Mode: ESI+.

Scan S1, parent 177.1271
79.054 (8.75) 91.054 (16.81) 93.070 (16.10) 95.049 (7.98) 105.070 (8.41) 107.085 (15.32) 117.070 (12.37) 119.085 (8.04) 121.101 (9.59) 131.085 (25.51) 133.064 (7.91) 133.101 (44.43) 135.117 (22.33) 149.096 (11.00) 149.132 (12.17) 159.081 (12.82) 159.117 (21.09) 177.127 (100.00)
The ion is C12H17O+. Confidence 1.00. tR 2.7 min.
Assigned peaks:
  79.054 = C6H7+ loss of C6H10O
  91.054 = C7H7+ loss of C5H10O
  93.070 = C7H9+ loss of C5H8O
  95.049 = C6H7O+ loss of C6H10
  105.070 = C8H9+ loss of C4H8O
  107.085 = C8H11+ loss of C4H6O
  117.070 = C9H9+ loss of C3H8O
  119.085 = C9H11+ loss of C3H6O
  121.101 = C9H13+ loss of C3H4O
  131.085 = C10H11+ loss of C2H6O
  133.064 = C9H9O+ loss of C3H8
  133.101 = C10H13+ loss of C2H4O
  135.117 = C10H15+ loss of C2H2O
  149.096 = C10H13O+ loss of C2H4
  149.132 = C11H17+ loss of CO
  159.117 = C12H15+ loss of H2O
  177.127 = C12H17O+ precursor

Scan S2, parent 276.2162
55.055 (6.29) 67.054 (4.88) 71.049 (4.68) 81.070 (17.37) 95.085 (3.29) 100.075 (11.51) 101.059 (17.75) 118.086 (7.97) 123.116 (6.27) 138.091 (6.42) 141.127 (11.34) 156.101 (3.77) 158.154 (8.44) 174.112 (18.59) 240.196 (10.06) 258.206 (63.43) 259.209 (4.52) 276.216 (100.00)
Ion C14H30NO4+, likely [M+H]+ of C14H29NO4; structure open. Confidence 0.96. tR 2.7 min.
Assigned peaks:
  55.055 = C4H7+
  67.054 = C5H7+
  71.049 = C4H7O+
  81.070 = C6H9+ loss of C8H21NO4
  95.085 = C7H11+ loss of C7H19NO4
  100.075 = C5H10NO+ loss of C9H20O3
  101.059 = C5H9O2+ loss of C9H21NO2
  118.086 = C5H12NO2+ loss of C9H18O2
  123.116 = C9H15+ loss of C5H15NO4
  138.091 = C8H12NO+ loss of C6H18O3
  141.127 = C9H17O+ loss of C5H13NO3
  158.154 = C9H20NO+ loss of C5H10O3
  174.112 = C8H16NO3+ loss of C6H14O
  240.196 = C14H26NO2+ loss of 2 H2O
  258.206 = C14H28NO3+ loss of H2O
  276.216 = C14H30NO4+ precursor

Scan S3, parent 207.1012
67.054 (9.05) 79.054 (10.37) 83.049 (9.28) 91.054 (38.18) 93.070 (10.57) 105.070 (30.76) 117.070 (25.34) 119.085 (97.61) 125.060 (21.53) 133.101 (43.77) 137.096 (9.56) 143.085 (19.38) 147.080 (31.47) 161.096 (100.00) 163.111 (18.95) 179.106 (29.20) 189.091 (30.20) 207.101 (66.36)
The ion is C12H15O3+. Confidence 1.00. tR 2.7 min.
Assigned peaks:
  67.054 = C5H7+ loss of C7H8O3
  79.054 = C6H7+ loss of C6H8O3
  83.049 = C5H7O+ loss of C7H8O2
  91.054 = C7H7+ loss of C5H8O3
  93.070 = C7H9+ loss of C5H6O3
  105.070 = C8H9+ loss of C4H6O3
  117.070 = C9H9+ loss of C3H6O3
  119.085 = C9H11+ loss of C3H4O3
  125.060 = C7H9O2+ loss of C5H6O
  133.101 = C10H13+ loss of C2H2O3
  137.096 = C9H13O+ loss of C3H2O2
  143.085 = C11H11+ loss of CH2O2 + H2O
  147.080 = C10H11O+ loss of C2H4O2
  161.096 = C11H13O+ loss of CH2O2
  163.111 = C11H15O+ loss of CO2
  179.106 = C11H15O2+ loss of CO
  189.091 = C12H13O2+ loss of H2O
  207.101 = C12H15O3+ precursor

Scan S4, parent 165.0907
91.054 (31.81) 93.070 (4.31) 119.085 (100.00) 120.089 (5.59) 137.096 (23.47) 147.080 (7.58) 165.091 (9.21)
The ion is C10H13O2+. Confidence 1.00. tR 2.7 min.
Assigned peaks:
  91.054 = C7H7+ loss of C3H6O2
  93.070 = C7H9+ loss of C3H4O2
  119.085 = C9H11+ loss of CH2O2
  137.096 = C9H13O+ loss of CO
  147.080 = C10H11O+ loss of H2O
  165.091 = C10H13O2+ precursor

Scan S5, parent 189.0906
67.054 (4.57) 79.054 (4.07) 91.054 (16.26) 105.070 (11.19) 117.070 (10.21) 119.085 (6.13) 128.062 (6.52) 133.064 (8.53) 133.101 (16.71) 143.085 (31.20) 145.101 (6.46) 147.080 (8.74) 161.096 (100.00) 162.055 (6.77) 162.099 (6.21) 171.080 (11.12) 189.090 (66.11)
The ion is C12H13O2+. Confidence 1.00. tR 2.7 min.
Assigned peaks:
  67.054 = C5H7+ loss of C7H6O2
  79.054 = C6H7+ loss of C6H6O2
  91.054 = C7H7+ loss of C5H6O2
  105.070 = C8H9+ loss of C4H4O2
  117.070 = C9H9+ loss of C3H4O2
  119.085 = C9H11+ loss of C3H2O2
  133.064 = C9H9O+ loss of C3H4O
  133.101 = C10H13+ loss of C2O2
  143.085 = C11H11+ loss of CH2O2
  145.101 = C11H13+ loss of CO2
  147.080 = C10H11O+ loss of C2H2O
  161.096 = C11H13O+ loss of CO
  171.080 = C12H11O+ loss of H2O
  189.090 = C12H13O2+ precursor

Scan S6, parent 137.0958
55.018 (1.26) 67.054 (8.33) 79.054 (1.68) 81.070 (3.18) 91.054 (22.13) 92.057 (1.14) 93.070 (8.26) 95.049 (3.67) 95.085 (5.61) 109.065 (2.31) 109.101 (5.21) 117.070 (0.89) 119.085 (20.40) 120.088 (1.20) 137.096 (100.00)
The ion is C9H13O+. Confidence 1.00. tR 2.7 min.
Assigned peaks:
  55.018 = C3H3O+ loss of C6H10
  67.054 = C5H7+ loss of C4H6O
  79.054 = C6H7+ loss of C3H6O
  81.070 = C6H9+ loss of C3H4O
  91.054 = C7H7+ loss of C2H6O
  93.070 = C7H9+ loss of C2H4O
  95.049 = C6H7O+ loss of C3H6
  95.085 = C7H11+ loss of C2H2O
  109.065 = C7H9O+ loss of C2H4
  109.101 = C8H13+ loss of CO
  119.085 = C9H11+ loss of H2O
  137.096 = C9H13O+ precursor

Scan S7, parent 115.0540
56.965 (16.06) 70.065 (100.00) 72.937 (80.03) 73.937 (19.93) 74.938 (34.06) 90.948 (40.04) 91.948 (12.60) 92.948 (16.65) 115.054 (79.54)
No confident match or formula. tR 2.7 min.

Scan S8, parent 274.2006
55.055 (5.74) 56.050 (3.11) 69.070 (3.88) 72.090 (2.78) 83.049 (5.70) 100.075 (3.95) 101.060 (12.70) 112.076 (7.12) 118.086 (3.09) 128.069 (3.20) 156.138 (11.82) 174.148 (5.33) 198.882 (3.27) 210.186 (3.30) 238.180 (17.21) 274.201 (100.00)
Ion C14H28NO4+, likely [M+H]+ of C14H27NO4; structure open. Confidence 0.97. tR 2.7 min.
Assigned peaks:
  55.055 = C4H7+
  56.050 = C3H6N+
  69.070 = C5H9+
  83.049 = C5H7O+ loss of C9H21NO3
  100.075 = C5H10NO+ loss of C9H18O3
  101.060 = C5H9O2+ loss of C9H19NO2
  112.076 = C6H10NO+ loss of C8H18O3
  118.086 = C5H12NO2+ loss of C9H16O2
  156.138 = C9H18NO+ loss of C5H10O3
  174.148 = C9H20NO2+ loss of C5H8O2
  238.180 = C14H24NO2+ loss of 2 H2O
  274.201 = C14H28NO4+ precursor
Candidates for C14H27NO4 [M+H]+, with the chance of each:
  O=C(O)CCCCCCCCNCCCCC(=O)O (in silico): 16%
  not listed: 84%

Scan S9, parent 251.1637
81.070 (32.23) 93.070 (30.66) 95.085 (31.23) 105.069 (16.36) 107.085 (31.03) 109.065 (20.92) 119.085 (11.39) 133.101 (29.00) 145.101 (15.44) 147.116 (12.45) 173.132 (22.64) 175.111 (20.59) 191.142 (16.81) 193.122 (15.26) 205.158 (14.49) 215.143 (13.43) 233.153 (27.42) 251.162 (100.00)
The ion is C15H23O3+. Confidence 1.00. tR 2.8 min.
Assigned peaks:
  81.070 = C6H9+ loss of C9H14O3
  93.070 = C7H9+ loss of C8H14O3
  95.085 = C7H11+ loss of C8H12O3
  105.069 = C8H9+ loss of C7H14O3
  107.085 = C8H11+ loss of C7H12O3
  109.065 = C7H9O+ loss of C8H14O2
  119.085 = C9H11+ loss of C6H12O3
  133.101 = C10H13+ loss of C5H10O3
  145.101 = C11H13+ loss of C4H10O3
  147.116 = C11H15+ loss of C4H8O3
  173.132 = C13H17+ loss of C2H6O3
  175.111 = C12H15O+ loss of C3H8O2
  191.142 = C13H19O+ loss of C2H4O2
  193.122 = C12H17O2+ loss of C3H6O
  205.158 = C14H21O+ loss of CH2O2
  215.143 = C15H19O+ loss of 2 H2O
  233.153 = C15H21O2+ loss of H2O
  251.162 = C15H23O3+ precursor

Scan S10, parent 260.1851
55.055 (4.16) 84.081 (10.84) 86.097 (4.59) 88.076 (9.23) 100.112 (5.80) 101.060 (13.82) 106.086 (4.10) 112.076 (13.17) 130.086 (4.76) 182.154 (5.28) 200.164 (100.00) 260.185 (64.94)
The ion is C13H26NO4+. Confidence 0.99. tR 2.8 min.
Assigned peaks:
  55.055 = C4H7+
  84.081 = C5H10N+ loss of C8H16O4
  86.097 = C5H12N+ loss of C8H14O4
  88.076 = C4H10NO+ loss of C9H16O3
  100.112 = C6H14N+ loss of C7H12O4
  101.060 = C5H9O2+ loss of C8H17NO2
  106.086 = C4H12NO2+ loss of C9H14O2
  112.076 = C6H10NO+ loss of C7H16O3
  130.086 = C6H12NO2+ loss of C7H14O2
  182.154 = C11H20NO+ loss of C2H6O3
  200.164 = C11H22NO2+ loss of C2H4O2
  260.185 = C13H26NO4+ precursor

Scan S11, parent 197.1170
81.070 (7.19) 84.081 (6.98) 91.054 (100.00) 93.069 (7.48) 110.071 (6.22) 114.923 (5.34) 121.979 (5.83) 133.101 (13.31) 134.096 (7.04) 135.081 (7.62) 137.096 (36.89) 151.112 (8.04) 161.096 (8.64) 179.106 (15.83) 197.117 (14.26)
The ion is C11H17O3+. Confidence 1.00. tR 2.8 min.
Assigned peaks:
  81.070 = C6H9+ loss of C5H8O3
  91.054 = C7H7+ loss of C4H10O3
  93.069 = C7H9+ loss of C4H8O3
  133.101 = C10H13+ loss of CH2O2 + H2O
  135.081 = C9H11O+ loss of C2H6O2
  137.096 = C9H13O+ loss of C2H4O2
  151.112 = C10H15O+ loss of CH2O2
  161.096 = C11H13O+ loss of 2 H2O
  179.106 = C11H15O2+ loss of H2O
  197.117 = C11H17O3+ precursor

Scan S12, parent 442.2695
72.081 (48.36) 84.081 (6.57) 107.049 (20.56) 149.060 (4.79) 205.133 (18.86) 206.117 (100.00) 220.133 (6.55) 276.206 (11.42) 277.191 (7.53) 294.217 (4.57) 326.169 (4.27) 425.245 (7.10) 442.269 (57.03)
Ion C25H36N3O4+, likely [M+H]+ of C25H35N3O4; structure open. Likely class: Phenols. Confidence 0.95. tR 2.8 min.
Assigned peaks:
  72.081 = C4H10N+
  84.081 = C5H10N+
  107.049 = C7H7O+
  149.060 = C9H9O2+
  205.133 = C12H17N2O+
  206.117 = C12H16NO2+
  220.133 = C13H18NO2+
  276.206 = C16H26N3O+ loss of C9H10O3
  277.191 = C16H25N2O2+ loss of C9H11NO2
  294.217 = C16H28N3O2+ loss of C9H8O2
  442.269 = C25H36N3O4+ precursor
Candidates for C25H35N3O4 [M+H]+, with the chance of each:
  NCCCCN(CCCNC(=O)CCc1ccc(O)cc1)C(=O)CCc1ccc(O)cc1 (in silico): 17%
  O=C(CCc1ccc(O)cc1)NCCCCNCCCNC(=O)CCc1ccc(O)cc1 (in silico): 3%
  not listed: 80%

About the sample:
Organism or sample type: Mus musculus
Instrument: Q Exactive
Study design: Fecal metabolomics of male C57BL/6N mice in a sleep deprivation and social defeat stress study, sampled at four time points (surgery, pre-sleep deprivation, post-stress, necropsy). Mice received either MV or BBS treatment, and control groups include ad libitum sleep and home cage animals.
Strain: C57BL/6N
Sleep: sleep deprivation
Extract: methanol-water (1:1)
Time: pre sleep deprivation
Method: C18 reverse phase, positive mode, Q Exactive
Latitude and longitude as deposited: 42.06 N, 87.67 W
Material: stool
Treatment: MV
Project: ONR Primary - Stool
